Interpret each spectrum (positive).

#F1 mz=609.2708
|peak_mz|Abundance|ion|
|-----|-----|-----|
|317.2068|65|C16H25N6O+|
|318.2113|7||
|519.2374|12||
|549.2497|14|C31H30FN8O+ (C2H4O2 lost)|
|550.2534|6||
|551.2520|4||
|579.2621|26|C32H32FN8O2+ (CH2O lost)|
|580.2592|10||
|581.2640|4||
|609.2703|100|C33H34FN8O3+ (precursor)|
Call: Level 4: C33H33FN8O3 | [M+H]+. Retention 372 s.

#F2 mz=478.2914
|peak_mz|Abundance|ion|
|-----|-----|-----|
|109.0991|8||
|123.1121|10||
|131.0815|8||
|133.0988|7||
|159.1131|11||
|175.1453|9||
|263.2334|10||
|306.2763|10||
|337.2727|100|C21H37O3+ (C2H8NO4P lost)|
|338.2793|14||
Call: Lipid: LPE 18:2 (C23H44NO7P, [M+H]+). Retention 342 s.

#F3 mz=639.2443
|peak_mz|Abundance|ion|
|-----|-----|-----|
|517.2208|28||
|535.2280|33||
|552.2338|26||
|561.2120|71|C33H29N4O5+ (C2H6O3 lost)|
|562.2204|41||
|579.2294|29||
|580.2318|45||
|621.2321|83|C35H33N4O7+ (H2O lost)|
|622.2335|54||
|639.2424|100|C35H35N4O8+ (precursor)|
Call: Likely formula C35H34N4O8 ([M+H]+, ion C35H35N4O8+). Class: Tetrapyrroles and derivatives. (p = 0.93). Retention 433 s.

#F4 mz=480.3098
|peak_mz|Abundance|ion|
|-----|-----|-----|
|96.0878|6||
|135.1188|10||
|153.1252|6||
|159.1151|15||
|183.1111|8||
|265.2453|5||
|307.1631|5||
|339.2901|100|C21H39O3+ (C2H8NO4P lost)|
|340.2908|10||
|465.3137|6||
Call: LPE 18:1, C23H46NO7P, [M+H]+; lysophosphatidylethanolamine by its class-specific fragments. Retention 361 s.

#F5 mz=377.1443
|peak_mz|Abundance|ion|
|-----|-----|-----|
|125.0566|7||
|172.0852|21||
|173.0922|6|C7H13N2O3+|
|179.1017|6|C6H15N2O4+ (C11H6N2O2 lost)|
|200.0788|7||
|216.0706|9||
|243.0860|100|C11H15O6+ (C6H6N4 lost)|
|244.0853|11|C13H12N2O3+•|
|359.1328|6|C17H19N4O5+ (H2O lost)|
|377.1466|13|C17H21N4O6+ (precursor)|
Call: Riboflavin, Cc1cc2nc3c(=O)[nH]c(=O)nc-3n(CC(O)C(O)C(O)CO)c2cc1C or a close isomer (C17H20N4O6, [M+H]+). Class: Pteridines and derivatives. (p = 0.93). Retention 162 s.
Possible structures for C17H20N4O6 [M+H]+ (probability): Riboflavin, Cc1cc2nc3c(=O)[nH]c(=O)nc-3n(CC(O)C(O)C(O)CO)c2cc1C 46%; Cc1cccc2c1nc1c(=O)n(C)c(=O)nc-1n2CC(O)C(O)C(O)CO 10%; Cc1cc2nc3[nH]c(=O)n(CC(O)C(O)C(O)CO)c(=O)c3nc2cc1C 8%; Cc1cc2nc(-c3nnco3)c(=O)n(CC(O)C(O)C(O)CO)c2cc1C 8%; other 28%

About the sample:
Sample origin: Atta texana
Acquired on: maXis
Setting: fungus garden layer C
Method: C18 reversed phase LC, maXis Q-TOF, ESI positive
Extract: dichloromethane-methanol (2:1)
Material: fungus garden
Project: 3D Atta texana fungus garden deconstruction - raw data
Keywords: Atta texana, Fungus-growing Atta texana
